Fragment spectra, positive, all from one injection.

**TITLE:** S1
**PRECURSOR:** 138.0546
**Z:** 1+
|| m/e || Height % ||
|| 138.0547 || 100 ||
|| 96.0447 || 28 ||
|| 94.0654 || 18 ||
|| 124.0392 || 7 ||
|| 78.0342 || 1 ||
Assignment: Neutral formula C7H7NO2 ([M+H]+); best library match Homarine, SMILES C[n+]1ccccc1C(=O)[O-]. Belongs to Organoheterocyclic compounds / Pyridines and derivatives. Retention 250 s.
Fragment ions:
  138.0547 = C7H8NO2+ precursor
  124.0392 = C6H6NO2+
  96.0447 = C5H6NO+
  94.0654 = C6H8N+
  78.0342 = C5H4N+

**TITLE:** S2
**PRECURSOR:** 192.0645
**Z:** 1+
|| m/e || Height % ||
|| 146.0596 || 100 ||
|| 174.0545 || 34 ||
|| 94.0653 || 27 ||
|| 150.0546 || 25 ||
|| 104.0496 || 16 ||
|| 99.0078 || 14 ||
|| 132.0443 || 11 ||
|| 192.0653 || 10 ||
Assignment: The ion is C10H10NO3+. (p = 1.00). Retention 319 s.
Fragment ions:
  192.0653 = C10H10NO3+ precursor
  174.0545 = C10H8NO2+
  150.0546 = C8H8NO2+
  146.0596 = C9H8NO+
  132.0443 = C8H6NO+
  104.0496 = C7H6N+
  99.0078 = C4H3O3+
  94.0653 = C6H8N+

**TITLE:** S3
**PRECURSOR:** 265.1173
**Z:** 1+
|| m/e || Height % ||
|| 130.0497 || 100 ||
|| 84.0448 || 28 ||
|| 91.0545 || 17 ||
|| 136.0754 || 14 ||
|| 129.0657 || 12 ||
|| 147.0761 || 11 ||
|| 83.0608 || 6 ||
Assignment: Putatively Phenylacetylglutamine (C13H16N2O4, [M+H]+): N=C(O)CCC(N=C(O)Cc1ccccc1)C(=O)O. (Organic acids and derivatives / Carboxylic acids and derivatives). Retention 274 s.
Fragment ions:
  147.0761 = C5H11N2O3+
  136.0754 = C8H10NO+ from *N=C(O)Cc1ccccc1
  130.0497 = C5H8NO3+ from *C(CCC(=N)O)C(=O)O
  129.0657 = C5H9N2O2+
  91.0545 = C7H7+ benzyl/tropylium
  84.0448 = C4H6NO+
  83.0608 = C4H7N2+

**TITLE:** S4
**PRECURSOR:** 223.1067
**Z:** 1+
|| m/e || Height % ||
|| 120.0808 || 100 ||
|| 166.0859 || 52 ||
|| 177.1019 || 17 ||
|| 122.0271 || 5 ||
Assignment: [M+H]+ of C11H14N2O3: Glycyl-phenylalanine, NCC(=O)NC(Cc1ccccc1)C(=O)O, or an isomer much like it. Class: Carboxylic acids and derivatives. (p = 0.93). Retention 323 s.
Ranked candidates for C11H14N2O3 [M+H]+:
  Glycyl-phenylalanine, NCC(=O)NC(Cc1ccccc1)C(=O)O (0.93)
  something else (0.07)
Fragment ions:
  177.1019 = C10H13N2O+
  166.0859 = C9H12NO2+
  120.0808 = C8H10N+

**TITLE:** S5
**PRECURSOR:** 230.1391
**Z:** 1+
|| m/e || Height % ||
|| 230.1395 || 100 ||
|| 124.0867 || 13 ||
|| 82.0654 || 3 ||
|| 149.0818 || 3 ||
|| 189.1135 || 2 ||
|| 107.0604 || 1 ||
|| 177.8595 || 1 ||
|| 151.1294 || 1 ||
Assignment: The ion is C12H16N5+. Class: Diazines. (p = 0.94). Retention 292 s.
Fragment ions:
  230.1395 = C12H16N5+ precursor
  189.1135 = C10H13N4+
  149.0818 = C7H9N4+
  124.0867 = C6H10N3+
  107.0604 = C6H7N2+
  82.0654 = C5H8N+

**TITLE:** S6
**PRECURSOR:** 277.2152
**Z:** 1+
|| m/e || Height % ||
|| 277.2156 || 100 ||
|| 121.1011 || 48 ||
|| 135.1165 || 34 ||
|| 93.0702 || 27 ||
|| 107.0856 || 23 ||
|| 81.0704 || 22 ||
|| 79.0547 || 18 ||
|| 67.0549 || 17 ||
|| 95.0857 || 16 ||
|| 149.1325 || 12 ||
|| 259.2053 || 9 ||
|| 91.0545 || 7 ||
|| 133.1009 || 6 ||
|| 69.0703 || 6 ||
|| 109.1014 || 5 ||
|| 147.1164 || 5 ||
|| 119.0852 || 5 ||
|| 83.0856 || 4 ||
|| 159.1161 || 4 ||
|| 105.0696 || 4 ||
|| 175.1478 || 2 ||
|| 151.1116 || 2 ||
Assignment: The ion is C18H29O2+. Class: Fatty Acyls. (p = 1.00). Retention 277 s.
Fragment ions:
  277.2156 = C18H29O2+ precursor
  259.2053 = C18H27O+
  175.1478 = C13H19+
  159.1161 = C12H15+
  151.1116 = C10H15O+
  149.1325 = C11H17+
  147.1164 = C11H15+
  135.1165 = C10H15+
  133.1009 = C10H13+
  121.1011 = C9H13+
  119.0852 = C9H11+
  109.1014 = C8H13+
  107.0856 = C8H11+
  105.0696 = C8H9+
  95.0857 = C7H11+
  93.0702 = C7H9+
  91.0545 = C7H7+
  83.0856 = C6H11+
  81.0704 = C6H9+
  79.0547 = C6H7+
  69.0703 = C5H9+
  67.0549 = C5H7+

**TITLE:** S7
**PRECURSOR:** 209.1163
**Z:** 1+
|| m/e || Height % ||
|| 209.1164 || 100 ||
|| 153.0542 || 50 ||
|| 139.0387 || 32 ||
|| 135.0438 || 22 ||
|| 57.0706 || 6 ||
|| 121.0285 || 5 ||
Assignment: The ion is C12H17O3+. (p = 1.00). Retention 286 s.
Fragment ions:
  209.1164 = C12H17O3+ precursor
  153.0542 = C8H9O3+
  139.0387 = C7H7O3+
  135.0438 = C8H7O2+
  121.0285 = C7H5O2+
  57.0706 = C4H9+

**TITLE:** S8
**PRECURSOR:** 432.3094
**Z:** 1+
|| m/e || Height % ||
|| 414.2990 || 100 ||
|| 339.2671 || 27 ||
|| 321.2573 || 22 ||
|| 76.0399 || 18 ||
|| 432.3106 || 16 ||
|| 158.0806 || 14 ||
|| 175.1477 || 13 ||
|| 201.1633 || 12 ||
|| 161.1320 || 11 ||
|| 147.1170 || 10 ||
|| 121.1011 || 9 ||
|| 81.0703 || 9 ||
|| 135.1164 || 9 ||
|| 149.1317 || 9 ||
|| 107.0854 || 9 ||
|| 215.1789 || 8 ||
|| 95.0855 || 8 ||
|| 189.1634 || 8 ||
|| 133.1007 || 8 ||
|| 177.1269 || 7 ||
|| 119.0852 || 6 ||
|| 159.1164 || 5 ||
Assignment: [M+H-H2O]+ of Glycoursodeoxycholic acid (C26H43NO5); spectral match. CC(CCC(=O)NCC(=O)O)C1CCC2C3C(O)CC4CC(O)CCC4(C)C3CCC12C. Class: Lipids and lipid-like molecules > Steroids and steroid derivatives. Retention 246 s.
Fragment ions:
  432.3106 = C26H42NO4+ precursor
  414.2990 = C26H40NO3+
  339.2671 = C24H35O+
  321.2573 = C24H33+
  215.1789 = C16H23+
  201.1633 = C15H21+
  189.1634 = C14H21+
  177.1269 = C12H17O+
  175.1477 = C13H19+
  161.1320 = C12H17+
  159.1164 = C12H15+
  158.0806 = C7H12NO3+ from *C(C)CCC(=O)NCC(=O)O
  149.1317 = C11H17+
  147.1170 = C11H15+
  135.1164 = C10H15+
  133.1007 = C10H13+
  121.1011 = C9H13+
  119.0852 = C9H11+
  107.0854 = C8H11+
  95.0855 = C7H11+
  81.0703 = C6H9+
  76.0399 = C2H6NO2+

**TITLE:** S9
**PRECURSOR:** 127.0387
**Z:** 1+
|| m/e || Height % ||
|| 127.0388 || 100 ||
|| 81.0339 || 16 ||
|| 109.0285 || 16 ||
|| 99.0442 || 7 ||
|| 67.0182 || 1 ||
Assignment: The ion is C6H7O3+. (p = 1.00). Retention 231 s.
Fragment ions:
  127.0388 = C6H7O3+ precursor
  109.0285 = C6H5O2+
  99.0442 = C5H7O2+
  81.0339 = C5H5O+
  67.0182 = C4H3O+

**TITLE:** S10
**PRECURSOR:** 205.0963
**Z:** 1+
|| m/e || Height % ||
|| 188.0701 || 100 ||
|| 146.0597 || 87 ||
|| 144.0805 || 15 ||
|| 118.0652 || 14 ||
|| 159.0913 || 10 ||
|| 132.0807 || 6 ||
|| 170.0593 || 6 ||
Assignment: [M+H]+, C11H12N2O2, c1ccc2[nH]cc(CC(N)C(=O)O)c2c1, Tryptophan [level 2] The spectrum does not separate it from O=C(O)CNCc1c[nH]c2ccccc12. Belongs to Organoheterocyclic compounds / Indoles and derivatives. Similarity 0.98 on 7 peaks. Retention 309 s.
Fragment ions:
  188.0701 = C11H10NO2+
  170.0593 = C11H8NO+
  159.0913 = C10H11N2+
  146.0597 = C9H8NO+
  144.0805 = C10H10N+
  132.0807 = C9H10N+
  118.0652 = C8H8N+

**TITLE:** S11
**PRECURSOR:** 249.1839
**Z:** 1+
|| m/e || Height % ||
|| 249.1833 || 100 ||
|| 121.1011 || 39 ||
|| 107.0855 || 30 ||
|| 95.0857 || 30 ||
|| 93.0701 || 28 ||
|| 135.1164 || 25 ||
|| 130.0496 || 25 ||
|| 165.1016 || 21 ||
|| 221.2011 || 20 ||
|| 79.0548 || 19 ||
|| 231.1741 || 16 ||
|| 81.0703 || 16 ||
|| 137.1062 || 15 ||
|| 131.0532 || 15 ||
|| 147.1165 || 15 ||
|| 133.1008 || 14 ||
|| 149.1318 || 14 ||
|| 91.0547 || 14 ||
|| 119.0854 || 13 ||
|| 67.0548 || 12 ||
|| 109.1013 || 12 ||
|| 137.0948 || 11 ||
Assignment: The ion is C16H25O2+. (p = 1.00). Retention 277 s.
Fragment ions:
  249.1833 = C16H25O2+ precursor
  231.1741 = C16H23O+
  149.1318 = C11H17+
  147.1165 = C11H15+
  135.1164 = C10H15+
  133.1008 = C10H13+
  121.1011 = C9H13+
  119.0854 = C9H11+
  109.1013 = C8H13+
  107.0855 = C8H11+
  95.0857 = C7H11+
  93.0701 = C7H9+
  91.0547 = C7H7+
  81.0703 = C6H9+
  79.0548 = C6H7+
  67.0548 = C5H7+

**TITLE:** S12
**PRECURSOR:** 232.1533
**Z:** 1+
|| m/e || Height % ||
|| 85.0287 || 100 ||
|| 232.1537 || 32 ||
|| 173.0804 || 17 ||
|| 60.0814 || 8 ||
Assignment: The ion is C11H22NO4+. Class: Fatty Acyls. (p = 1.00). Retention 305 s.
Fragment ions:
  232.1537 = C11H22NO4+ precursor
  173.0804 = C8H13O4+
  85.0287 = C4H5O2+
  60.0814 = C3H10N+

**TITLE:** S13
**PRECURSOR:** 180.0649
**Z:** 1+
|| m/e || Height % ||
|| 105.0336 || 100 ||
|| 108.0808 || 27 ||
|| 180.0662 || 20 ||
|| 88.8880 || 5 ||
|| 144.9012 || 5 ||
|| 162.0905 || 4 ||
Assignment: Likely formula C9H9NO3 ([M+H]+, ion C9H10NO3+). (p = 0.98). Retention 240 s.
Ranked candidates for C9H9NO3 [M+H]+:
  Hippuric acid, O=C(O)CNC(=O)c1ccccc1 (0.44)
  O=C(O)CNC=C1C=CC=CC1=O (0.04)
  something else (0.52)
Fragment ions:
  180.0662 = C9H10NO3+ precursor
  108.0808 = C7H10N+
  105.0336 = C7H5O+

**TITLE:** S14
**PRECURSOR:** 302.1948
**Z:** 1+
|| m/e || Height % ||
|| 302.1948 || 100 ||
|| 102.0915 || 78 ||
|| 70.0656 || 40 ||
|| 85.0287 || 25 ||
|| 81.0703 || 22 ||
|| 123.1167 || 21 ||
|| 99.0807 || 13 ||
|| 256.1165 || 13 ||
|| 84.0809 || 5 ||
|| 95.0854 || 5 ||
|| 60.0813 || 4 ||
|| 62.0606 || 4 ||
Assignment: The ion is C15H28NO5+. (p = 0.96). Retention 281 s.
Ranked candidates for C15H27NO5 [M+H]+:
  CC1(C)CC(OC(=O)CCC(=O)O)CC(C)(C)N1CCO (0.30)
  something else (0.70)
Fragment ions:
  302.1948 = C15H28NO5+ precursor
  123.1167 = C9H15+
  102.0915 = C5H12NO+
  99.0807 = C6H11O+
  95.0854 = C7H11+
  85.0287 = C4H5O2+
  84.0809 = C5H10N+
  81.0703 = C6H9+
  70.0656 = C4H8N+
  62.0606 = C2H8NO+
  60.0813 = C3H10N+

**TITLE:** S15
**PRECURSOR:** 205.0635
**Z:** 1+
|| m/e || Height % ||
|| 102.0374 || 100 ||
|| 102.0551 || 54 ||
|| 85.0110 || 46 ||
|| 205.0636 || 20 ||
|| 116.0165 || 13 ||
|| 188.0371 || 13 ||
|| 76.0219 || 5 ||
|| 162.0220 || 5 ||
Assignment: Likely formula C7H12N2O3S ([M+H]+, ion C7H13N2O3S+). Class: Carboxylic acids and derivatives. (p = 0.77). Retention 273 s.
Ranked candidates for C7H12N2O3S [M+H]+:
  2-[(2-methyl-1,3-thiazolidine-4-carbonyl)amino]acetic acid, CC1NC(C(=O)NCC(=O)O)CS1 (0.24)
  C=CSCC(N)C(=O)NCC(=O)O (in silico) (0.04)
  something else (0.72)
Fragment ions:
  205.0636 = C7H13N2O3S+ precursor
  188.0371 = C7H10NO3S+
  162.0220 = C5H8NO3S+
  116.0165 = C4H6NOS+
  102.0551 = C4H8NO2+
  102.0374 = C4H8NS+
  85.0110 = C4H5S+
  76.0219 = C2H6NS+

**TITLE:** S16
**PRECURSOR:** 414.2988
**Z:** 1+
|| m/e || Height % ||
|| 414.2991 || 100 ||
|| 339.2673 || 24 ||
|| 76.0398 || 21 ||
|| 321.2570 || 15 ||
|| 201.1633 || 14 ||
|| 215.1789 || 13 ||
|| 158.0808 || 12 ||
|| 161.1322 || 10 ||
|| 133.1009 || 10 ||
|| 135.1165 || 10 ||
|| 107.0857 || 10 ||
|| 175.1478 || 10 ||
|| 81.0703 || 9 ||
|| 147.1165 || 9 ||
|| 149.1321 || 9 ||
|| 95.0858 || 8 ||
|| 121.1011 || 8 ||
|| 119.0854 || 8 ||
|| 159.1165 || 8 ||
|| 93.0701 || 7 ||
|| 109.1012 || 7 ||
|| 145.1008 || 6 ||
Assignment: The ion is C26H40NO3+. Class: Steroids and steroid derivatives. (p = 1.00). Retention 248 s.
Fragment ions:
  414.2991 = C26H40NO3+ precursor
  339.2673 = C24H35O+
  321.2570 = C24H33+
  215.1789 = C16H23+
  201.1633 = C15H21+
  175.1478 = C13H19+
  161.1322 = C12H17+
  159.1165 = C12H15+
  158.0808 = C7H12NO3+
  149.1321 = C11H17+
  147.1165 = C11H15+
  145.1008 = C11H13+
  135.1165 = C10H15+
  133.1009 = C10H13+
  121.1011 = C9H13+
  119.0854 = C9H11+
  109.1012 = C8H13+
  107.0857 = C8H11+
  95.0858 = C7H11+
  93.0701 = C7H9+
  81.0703 = C6H9+
  76.0398 = C2H6NO2+

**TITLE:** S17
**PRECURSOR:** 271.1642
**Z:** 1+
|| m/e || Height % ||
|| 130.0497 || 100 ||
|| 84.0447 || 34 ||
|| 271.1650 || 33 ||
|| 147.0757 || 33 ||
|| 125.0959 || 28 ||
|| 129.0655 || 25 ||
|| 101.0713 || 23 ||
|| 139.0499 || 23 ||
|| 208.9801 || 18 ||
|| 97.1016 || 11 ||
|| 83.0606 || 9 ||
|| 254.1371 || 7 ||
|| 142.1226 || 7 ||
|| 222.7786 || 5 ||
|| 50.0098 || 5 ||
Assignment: Likely formula C13H22N2O4 ([M+H]+, ion C13H23N2O4+). Class: Carboxylic acids and derivatives. (p = 0.90). Retention 248 s.
Fragment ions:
  271.1650 = C13H23N2O4+ precursor
  147.0757 = C5H11N2O3+
  142.1226 = C8H16NO+
  139.0499 = C6H7N2O2+
  130.0497 = C5H8NO3+
  129.0655 = C5H9N2O2+
  125.0959 = C8H13O+
  101.0713 = C4H9N2O+
  97.1016 = C7H13+
  84.0447 = C4H6NO+
  83.0606 = C4H7N2+

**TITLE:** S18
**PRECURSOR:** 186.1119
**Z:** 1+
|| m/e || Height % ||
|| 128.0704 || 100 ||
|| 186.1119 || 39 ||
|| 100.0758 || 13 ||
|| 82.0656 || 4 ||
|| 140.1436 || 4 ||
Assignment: Likely formula C9H15NO3 ([M+H]+, ion C9H16NO3+). Class: Carboxylic acids and derivatives. (p = 0.95). Retention 242 s.
Fragment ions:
  186.1119 = C9H16NO3+ precursor
  128.0704 = C6H10NO2+
  100.0758 = C5H10NO+
  82.0656 = C5H8N+

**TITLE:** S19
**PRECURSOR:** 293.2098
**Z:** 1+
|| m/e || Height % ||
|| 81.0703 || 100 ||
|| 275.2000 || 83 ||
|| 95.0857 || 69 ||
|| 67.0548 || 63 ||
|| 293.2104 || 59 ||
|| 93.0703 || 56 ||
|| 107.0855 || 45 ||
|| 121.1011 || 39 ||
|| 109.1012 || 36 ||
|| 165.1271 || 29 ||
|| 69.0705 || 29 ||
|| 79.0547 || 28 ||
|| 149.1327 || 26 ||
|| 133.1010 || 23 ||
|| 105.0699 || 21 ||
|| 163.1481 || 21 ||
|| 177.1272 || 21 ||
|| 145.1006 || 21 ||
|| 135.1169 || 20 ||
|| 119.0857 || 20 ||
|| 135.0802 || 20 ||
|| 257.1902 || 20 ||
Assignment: The ion is C18H29O3+. Class: Fatty Acyls. (p = 1.00). Retention 277 s.
Fragment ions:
  293.2104 = C18H29O3+ precursor
  275.2000 = C18H27O2+
  257.1902 = C18H25O+
  177.1272 = C12H17O+
  165.1271 = C11H17O+
  163.1481 = C12H19+
  149.1327 = C11H17+
  145.1006 = C11H13+
  135.1169 = C10H15+
  135.0802 = C9H11O+
  133.1010 = C10H13+
  121.1011 = C9H13+
  119.0857 = C9H11+
  109.1012 = C8H13+
  107.0855 = C8H11+
  105.0699 = C8H9+
  95.0857 = C7H11+
  93.0703 = C7H9+
  81.0703 = C6H9+
  79.0547 = C6H7+
  69.0705 = C5H9+
  67.0548 = C5H7+

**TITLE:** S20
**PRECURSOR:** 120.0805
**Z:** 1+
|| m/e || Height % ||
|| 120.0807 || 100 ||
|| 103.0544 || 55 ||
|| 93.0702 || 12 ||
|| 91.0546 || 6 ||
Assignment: The ion is C8H10N+. (p = 1.00). Retention 308 s.
Fragment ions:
  120.0807 = C8H10N+ precursor
  103.0544 = C8H7+
  93.0702 = C7H9+
  91.0546 = C7H7+

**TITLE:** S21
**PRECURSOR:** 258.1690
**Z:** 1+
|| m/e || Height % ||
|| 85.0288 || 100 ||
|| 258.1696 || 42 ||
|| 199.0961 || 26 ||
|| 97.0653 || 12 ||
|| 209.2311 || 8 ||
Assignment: Lipid: CAR 6:1 (C13H23NO4, [M+H]+). Retention 263 s.
Fragment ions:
  258.1696 = C13H24NO4+ precursor
  199.0961 = C10H15O4+
  97.0653 = C6H9O+
  85.0288 = C4H5O2+

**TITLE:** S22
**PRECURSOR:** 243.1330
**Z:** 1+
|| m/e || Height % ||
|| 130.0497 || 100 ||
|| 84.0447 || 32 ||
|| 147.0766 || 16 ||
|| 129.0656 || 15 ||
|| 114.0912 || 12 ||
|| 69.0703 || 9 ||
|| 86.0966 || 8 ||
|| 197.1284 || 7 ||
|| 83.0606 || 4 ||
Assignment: Likely formula C11H18N2O4 ([M+H]+, ion C11H19N2O4+). Class: Carboxylic acids and derivatives. (p = 0.74). Retention 277 s.
Fragment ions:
  197.1284 = C10H17N2O2+
  147.0766 = C5H11N2O3+
  130.0497 = C5H8NO3+
  129.0656 = C5H9N2O2+
  114.0912 = C6H12NO+
  86.0966 = C5H12N+
  84.0447 = C4H6NO+
  83.0606 = C4H7N2+
  69.0703 = C5H9+

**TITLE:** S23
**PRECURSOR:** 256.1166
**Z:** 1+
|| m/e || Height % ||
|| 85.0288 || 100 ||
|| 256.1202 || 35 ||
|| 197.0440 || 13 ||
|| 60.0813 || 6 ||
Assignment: The ion is C12H18NO5+. (p = 0.99). Retention 316 s.
Fragment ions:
  256.1202 = C12H18NO5+ precursor
  197.0440 = C9H9O5+
  85.0288 = C4H5O2+
  60.0813 = C3H10N+

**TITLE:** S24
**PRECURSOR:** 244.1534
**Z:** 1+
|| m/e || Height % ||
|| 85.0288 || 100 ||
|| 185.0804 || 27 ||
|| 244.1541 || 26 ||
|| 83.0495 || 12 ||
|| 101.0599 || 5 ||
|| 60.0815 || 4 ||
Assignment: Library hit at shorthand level: CAR 5:1 | C12H22NO4 | [M]+. Belongs to acylcarnitine. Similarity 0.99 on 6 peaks. Retention 289 s.
Fragment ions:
  244.1541 = C12H22NO4+ precursor
  185.0804 = C9H13O4+
  101.0599 = C5H9O2+
  85.0288 = C4H5O2+
  83.0495 = C5H7O+
  60.0815 = C3H10N+

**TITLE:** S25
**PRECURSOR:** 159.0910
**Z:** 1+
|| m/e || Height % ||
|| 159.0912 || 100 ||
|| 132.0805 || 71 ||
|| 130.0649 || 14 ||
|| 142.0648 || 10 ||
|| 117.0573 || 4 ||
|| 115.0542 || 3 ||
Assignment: Likely formula C10H10N2 ([M+H]+, ion C10H11N2+). (p = 0.81). Retention 313 s.
Ranked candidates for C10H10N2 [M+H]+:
  1,2,3,4-tetrahydropyrrolo[2,3-b]indole, c1ccc2c3c([nH]c2c1)NCC3 (0.15)
  something else (0.85)
Fragment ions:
  159.0912 = C10H11N2+ precursor
  142.0648 = C10H8N+
  132.0805 = C9H10N+
  130.0649 = C9H8N+
  115.0542 = C9H7+

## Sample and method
Source: Homo sapiens
Instrument: Q-Exactive HF
Study design: Metabolomic and lipidomic profiling of samples from people taking part in intensive mindfulness training retreats. Samples were collected before and after the training to look for molecular changes linked to mindfulness.
Time: before training
Treatment: before mindfulness training (control)
Dataset: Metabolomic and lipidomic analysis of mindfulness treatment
